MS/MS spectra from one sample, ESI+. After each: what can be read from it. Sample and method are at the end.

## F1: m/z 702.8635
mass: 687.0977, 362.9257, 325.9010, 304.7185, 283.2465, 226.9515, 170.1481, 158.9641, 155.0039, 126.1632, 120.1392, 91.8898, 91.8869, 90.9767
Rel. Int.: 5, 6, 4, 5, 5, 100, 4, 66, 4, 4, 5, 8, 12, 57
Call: Unassigned. Observed at 391 s.

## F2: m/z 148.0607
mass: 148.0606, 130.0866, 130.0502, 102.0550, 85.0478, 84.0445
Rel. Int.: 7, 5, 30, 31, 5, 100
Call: Putatively glutamic acid (C5H9NO4, [M+H]+): C(CC(=O)O)C(N)C(=O)O. Observed at 40 s.
Assigned peaks: 84.0445 C4H6NO+ (CH2O2 + H2O lost); 102.0550 C4H8NO2+ (CH2O2 lost); 130.0502 C5H8NO3+ (H2O lost); 148.0606 C5H10NO4+ (precursor)

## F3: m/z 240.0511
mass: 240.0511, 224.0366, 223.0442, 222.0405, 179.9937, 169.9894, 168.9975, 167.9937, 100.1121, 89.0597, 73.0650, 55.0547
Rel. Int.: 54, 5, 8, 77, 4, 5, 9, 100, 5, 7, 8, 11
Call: Likely formula C11H13NOS2 ([M+H]+, ion C11H14NOS2+). Class: Benzothiazoles. Confidence 0.98. Observed at 327 s.
Possible structures for C11H13NOS2 [M+H]+ (probability): 3-(1,3-benzothiazol-2-ylsulfanyl)butan-2-ol, CC(O)C(C)Sc1nc2ccccc2s1 (0.23); 1-(1,3-benzothiazol-2-ylsulfanyl)butan-2-ol, CCC(O)CSc1nc2ccccc2s1 (0.16); 4-(1,3-benzothiazol-2-ylsulfanyl)butan-2-ol, CC(O)CCSc1nc2ccccc2s1 (0.05); none of these (0.56)
Assigned peaks: 55.0547 C4H7+; 73.0650 C4H9O+; 167.9937 C7H6NS2+ (C4H8O lost); 179.9937 C8H6NS2+ (C3H8O lost); 222.0405 C11H12NS2+ (H2O lost); 240.0511 C11H14NOS2+ (precursor)

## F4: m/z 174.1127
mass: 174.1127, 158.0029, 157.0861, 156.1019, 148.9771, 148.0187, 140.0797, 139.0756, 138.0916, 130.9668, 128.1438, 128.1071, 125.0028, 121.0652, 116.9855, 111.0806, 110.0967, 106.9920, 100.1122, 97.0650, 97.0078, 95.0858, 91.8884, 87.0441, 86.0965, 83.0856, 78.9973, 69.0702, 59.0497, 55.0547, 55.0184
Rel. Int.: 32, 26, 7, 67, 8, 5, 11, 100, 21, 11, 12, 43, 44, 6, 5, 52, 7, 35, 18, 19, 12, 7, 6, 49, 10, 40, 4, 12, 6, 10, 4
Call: Composition C8H16NO3+; not identified further. Confidence 0.93. Observed at 179 s.
Assigned peaks: 55.0184 C3H3O+; 55.0547 C4H7+; 59.0497 C3H7O+; 69.0702 C5H9+; 83.0856 C6H11+ (C2H5NO3 lost); 86.0965 C5H12N+ (C3H4O3 lost); 87.0441 C4H7O2+ (C4H9NO lost); 95.0858 C7H11+ (CH5NO3 lost); 97.0650 C6H9O+ (C2H7NO2 lost); 100.1122 C6H14N+ (C2H2O3 lost); 110.0967 C7H12N+ (CH2O2 + H2O lost); 111.0806 C7H11O+ (CH5NO2 lost); 121.0652 C8H9O+ (2 H2O + NH3 lost); 128.1071 C7H14NO+ (CH2O2 lost); 138.0916 C8H12NO+ (2 H2O lost); 139.0756 C8H11O2+ (H2O + NH3 lost); 156.1019 C8H14NO2+ (H2O lost); 157.0861 C8H13O3+ (NH3 lost); 174.1127 C8H16NO3+ (precursor)

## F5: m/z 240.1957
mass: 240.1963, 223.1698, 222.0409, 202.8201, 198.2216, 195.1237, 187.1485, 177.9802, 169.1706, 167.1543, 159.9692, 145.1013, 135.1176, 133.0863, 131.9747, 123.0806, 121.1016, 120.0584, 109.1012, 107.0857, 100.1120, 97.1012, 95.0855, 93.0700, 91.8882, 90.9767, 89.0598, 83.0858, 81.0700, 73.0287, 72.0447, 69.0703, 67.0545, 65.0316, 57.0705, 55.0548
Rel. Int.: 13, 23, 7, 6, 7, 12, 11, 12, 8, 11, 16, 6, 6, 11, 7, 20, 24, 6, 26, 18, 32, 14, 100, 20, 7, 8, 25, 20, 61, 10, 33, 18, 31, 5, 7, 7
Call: Composition C14H26NO2+; not identified further. Confidence 0.99. Observed at 319 s.
Assigned peaks: 55.0548 C4H7+; 57.0705 C4H9+; 67.0545 C5H7+; 69.0703 C5H9+; 73.0287 C3H5O2+; 81.0700 C6H9+; 83.0858 C6H11+; 93.0700 C7H9+; 95.0855 C7H11+; 97.1012 C7H13+; 107.0857 C8H11+; 109.1012 C8H13+; 121.1016 C9H13+; 123.0806 C8H11O+; 135.1176 C10H15+; 145.1013 C11H13+ (C3H13NO2 lost); 187.1485 C14H19+ (2 H2O + NH3 lost); 223.1698 C14H23O2+ (NH3 lost); 240.1963 C14H26NO2+ (precursor)

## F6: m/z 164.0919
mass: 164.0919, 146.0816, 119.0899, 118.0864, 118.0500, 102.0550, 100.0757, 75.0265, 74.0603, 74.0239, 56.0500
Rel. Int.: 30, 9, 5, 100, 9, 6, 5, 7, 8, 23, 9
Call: [M+H]+ of C6H13NO4. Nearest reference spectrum Bicine, C(C(=O)O)N(CCO)CCO; the fit is partial, so an isomer is as likely. Could also be CC(NC(C)C(O)O)C(=O)O. Observed at 40 s.
Assigned peaks: 56.0500 C3H6N+; 74.0603 C3H8NO+ (C3H6O3 lost); 100.0757 C5H10NO+ (CH2O2 + H2O lost); 102.0550 C4H8NO2+ (C2H6O2 lost); 118.0864 C5H12NO2+ (CH2O2 lost); 146.0816 C6H12NO3+ (H2O lost); 164.0919 C6H14NO4+ (precursor)

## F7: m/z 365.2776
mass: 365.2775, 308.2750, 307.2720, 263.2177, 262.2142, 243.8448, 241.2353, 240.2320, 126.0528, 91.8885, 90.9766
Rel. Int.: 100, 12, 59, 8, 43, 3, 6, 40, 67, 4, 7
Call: [M+Na]+ of C19H38N2O3: Lauramidopropyl betaine, CCCCCCCCCCCC(=O)NCCC[N+](C)(C)CC(=O)[O-], or an isomer much like it. Class: Carboxylic acids and derivatives. Confidence 0.92. Observed at 303 s.
Possible structures for C19H38N2O3 [M+Na]+ (probability): Lauramidopropyl betaine, CCCCCCCCCCCC(=O)NCCC[N+](C)(C)CC(=O)[O-] (0.92); none of these (0.08)
Assigned peaks: 126.0528 C4H9NNaO2+; 240.2320 C15H30NO+; 262.2142 C15H29NNaO+; 307.2720 C17H36N2NaO+ (C2H2O2 lost); 365.2775 C19H38N2NaO3+ (precursor)

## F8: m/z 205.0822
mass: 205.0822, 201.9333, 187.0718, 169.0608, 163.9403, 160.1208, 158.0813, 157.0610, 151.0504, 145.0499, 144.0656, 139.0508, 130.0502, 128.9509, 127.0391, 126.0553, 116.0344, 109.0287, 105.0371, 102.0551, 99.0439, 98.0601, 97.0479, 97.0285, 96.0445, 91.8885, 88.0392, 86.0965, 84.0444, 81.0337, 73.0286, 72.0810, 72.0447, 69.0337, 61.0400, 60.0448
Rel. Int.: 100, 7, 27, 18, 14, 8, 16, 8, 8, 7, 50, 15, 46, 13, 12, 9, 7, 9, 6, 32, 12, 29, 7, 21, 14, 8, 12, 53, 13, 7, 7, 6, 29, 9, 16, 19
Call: Composition C7H13N2O5+; not identified further. Confidence 0.99. Observed at 42 s.
Assigned peaks: 60.0448 C2H6NO+; 69.0337 C4H5O+; 72.0447 C3H6NO+; 72.0810 C4H10N+; 73.0286 C3H5O2+; 81.0337 C5H5O+; 84.0444 C4H6NO+; 86.0965 C5H12N+; 88.0392 C3H6NO2+; 96.0445 C5H6NO+; 97.0285 C5H5O2+; 98.0601 C5H8NO+; 99.0439 C5H7O2+; 102.0551 C4H8NO2+; 109.0287 C6H5O2+ (CH8N2O3 lost); 116.0344 C4H6NO3+ (C3H7NO2 lost); 126.0553 C6H8NO2+ (CH5NO3 lost); 127.0391 C6H7O3+ (CH6N2O2 lost); 130.0502 C5H8NO3+ (C2H5NO2 lost); 139.0508 C6H7N2O2+ (CH6O3 lost); 144.0656 C6H10NO3+ (CH3NO2 lost); 145.0499 C6H9O4+ (CH4N2O lost); 151.0504 C7H7N2O2+ (3 H2O lost); 157.0610 C6H9N2O3+ (CH4O2 lost); 169.0608 C7H9N2O3+ (2 H2O lost); 187.0718 C7H11N2O4+ (H2O lost); 205.0822 C7H13N2O5+ (precursor)

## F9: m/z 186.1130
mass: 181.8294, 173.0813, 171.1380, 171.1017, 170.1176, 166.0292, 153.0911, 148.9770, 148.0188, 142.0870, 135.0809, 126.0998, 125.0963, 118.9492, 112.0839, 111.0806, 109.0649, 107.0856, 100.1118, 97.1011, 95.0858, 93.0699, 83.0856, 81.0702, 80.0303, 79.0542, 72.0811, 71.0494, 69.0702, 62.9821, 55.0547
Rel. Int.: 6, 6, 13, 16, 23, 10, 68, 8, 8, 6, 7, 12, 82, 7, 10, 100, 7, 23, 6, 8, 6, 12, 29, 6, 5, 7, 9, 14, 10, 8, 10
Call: Composition C9H16NO3+; not identified further. Confidence 0.97. Observed at 202 s.
Assigned peaks: 55.0547 C4H7+; 69.0702 C5H9+; 71.0494 C4H7O+; 72.0811 C4H10N+; 79.0542 C6H7+; 81.0702 C6H9+; 83.0856 C6H11+; 93.0699 C7H9+ (C2H7NO3 lost); 95.0858 C7H11+ (C2H5NO3 lost); 97.1011 C7H13+ (C2H3NO3 lost); 100.1118 C6H14N+ (C3H2O3 lost); 107.0856 C8H11+ (CH5NO3 lost); 109.0649 C7H9O+ (C2H7NO2 lost); 111.0806 C7H11O+ (C2H5NO2 lost); 125.0963 C8H13O+ (CH3NO2 lost); 142.0870 C7H12NO2+ (C2H4O lost)

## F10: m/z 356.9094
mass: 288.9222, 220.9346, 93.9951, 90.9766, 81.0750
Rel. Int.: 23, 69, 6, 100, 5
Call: No annotation. Observed at 257 s.

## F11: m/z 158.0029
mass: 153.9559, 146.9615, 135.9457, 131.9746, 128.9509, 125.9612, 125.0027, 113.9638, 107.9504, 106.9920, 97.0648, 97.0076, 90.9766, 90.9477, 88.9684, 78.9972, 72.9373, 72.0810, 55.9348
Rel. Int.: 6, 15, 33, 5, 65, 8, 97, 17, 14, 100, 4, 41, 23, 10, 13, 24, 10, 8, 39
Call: Not annotated. Observed at 205 s.

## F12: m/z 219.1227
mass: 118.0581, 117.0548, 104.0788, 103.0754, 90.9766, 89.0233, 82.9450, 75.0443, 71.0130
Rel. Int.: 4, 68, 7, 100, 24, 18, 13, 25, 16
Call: Likely formula C10H18O5 ([M+H]+, ion C10H19O5+). Confidence 0.93. Observed at 297 s.
Possible structures for C10H18O5 [M+H]+ (probability): diethyl 2-ethoxy-2-methylpropanedioate, CCOC(=O)C(C)(OCC)C(=O)OCC (0.07); ethyl 4,4-diethoxy-2-oxobutanoate, CCOC(=O)C(=O)CC(OCC)OCC (0.07); ethyl 4,4-diethoxy-3-oxobutanoate, CCOC(=O)CC(=O)C(OCC)OCC (0.04); none of these (0.82)
Assigned peaks: 71.0130 C3H3O2+; 75.0443 C3H7O2+; 89.0233 C3H5O3+; 103.0754 C5H11O2+; 117.0548 C5H9O3+

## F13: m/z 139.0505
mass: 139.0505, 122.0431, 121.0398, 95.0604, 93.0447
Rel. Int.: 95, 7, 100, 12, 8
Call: Putatively Urocanic acid (C6H6N2O2, [M+H]+): O=C(O)C=Cc1c[nH]cn1 May be an in-source fragment of F8. Observed at 44 s.
Assigned peaks: 93.0447 C5H5N2+ (CH2O2 lost); 95.0604 C5H7N2+ (CO2 lost); 121.0398 C6H5N2O+ (H2O lost); 139.0505 C6H7N2O2+ (precursor)

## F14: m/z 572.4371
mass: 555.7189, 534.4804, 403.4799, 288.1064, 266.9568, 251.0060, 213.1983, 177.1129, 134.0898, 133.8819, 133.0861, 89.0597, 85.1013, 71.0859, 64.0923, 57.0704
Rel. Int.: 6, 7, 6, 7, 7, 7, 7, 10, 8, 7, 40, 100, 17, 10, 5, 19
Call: Likely formula C28H58O10 ([M+NH4]+, ion C28H62NO10+). Class: Organooxygen compounds. Confidence 0.94. Observed at 379 s.
Possible structures for C28H58O10 [M+NH4]+ (probability): CCCCCCCCCCOCCOCCOCCOCCOCCOCCOCCOCCOCCO (0.53); CC(C)CCCCCCCOCCOCCOCCOCCOCCOCCOCCOCCOCCO (0.04); none of these (0.43)
Assigned peaks: 57.0704 C4H9+; 71.0859 C5H11+; 85.1013 C6H13+; 89.0597 C4H9O2+; 133.0861 C6H13O3+; 177.1129 C8H17O4+

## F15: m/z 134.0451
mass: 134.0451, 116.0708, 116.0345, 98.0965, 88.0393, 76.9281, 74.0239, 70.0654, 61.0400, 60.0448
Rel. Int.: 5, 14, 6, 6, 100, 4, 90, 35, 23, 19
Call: Formula C4H7NO4, ion [M+H]+. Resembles Aspartic acid (NC(CC(=O)O)C(=O)O) but not peak for peak; possibly an isomer. Observed at 41 s.
Assigned peaks: 74.0239 C2H4NO2+ (C2H4O2 lost); 88.0393 C3H6NO2+ (CH2O2 lost); 116.0345 C4H6NO3+ (H2O lost); 134.0451 C4H8NO4+ (precursor)

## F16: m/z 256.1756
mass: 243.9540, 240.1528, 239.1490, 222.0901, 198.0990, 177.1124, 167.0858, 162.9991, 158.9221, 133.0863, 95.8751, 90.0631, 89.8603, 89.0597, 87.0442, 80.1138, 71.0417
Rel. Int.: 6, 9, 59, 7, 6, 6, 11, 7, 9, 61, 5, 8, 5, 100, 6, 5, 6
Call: Composition C10H26NO6+; not identified further. This ion alone may not settle the call. Confidence 0.96. Observed at 47 s.
Assigned peaks: 87.0442 C4H7O2+; 89.0597 C4H9O2+; 133.0863 C6H13O3+; 177.1124 C8H17O4+ (C2H9NO2 lost); 239.1490 C10H23O6+ (NH3 lost)

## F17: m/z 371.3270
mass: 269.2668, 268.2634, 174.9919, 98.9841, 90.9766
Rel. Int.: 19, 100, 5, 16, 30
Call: Composition C21H43N2O3+; not identified further. Confidence 0.99. Observed at 336 s.
Assigned peaks: 268.2634 C17H34NO+

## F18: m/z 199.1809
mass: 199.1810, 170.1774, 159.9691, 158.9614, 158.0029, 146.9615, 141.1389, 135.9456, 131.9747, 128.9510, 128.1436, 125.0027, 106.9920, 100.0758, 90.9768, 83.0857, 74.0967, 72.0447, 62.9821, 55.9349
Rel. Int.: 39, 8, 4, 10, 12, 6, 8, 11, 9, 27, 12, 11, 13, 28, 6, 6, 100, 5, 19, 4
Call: Likely formula C11H22N2O ([M+H]+, ion C11H23N2O+). Class: Organic carbonic acids and derivatives. Confidence 0.92. Observed at 296 s.
Possible structures for C11H22N2O [M+H]+ (probability): 3-cyclohexyl-1,1-diethylurea, CCN(CC)C(=O)NC1CCCCC1 (0.45); none of these (0.55)
Assigned peaks: 72.0447 C3H6NO+; 74.0967 C4H12N+; 83.0857 C6H11+; 100.0758 C5H10NO+ (C6H13N lost); 128.1436 C8H18N+ (C3H5NO lost); 141.1389 C8H17N2+ (C3H6O lost); 199.1810 C11H23N2O+ (precursor)

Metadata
Instrument: Q Exactive
Study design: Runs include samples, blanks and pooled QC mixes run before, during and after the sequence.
Project: Laboratory UC Berkeley Metabolomics
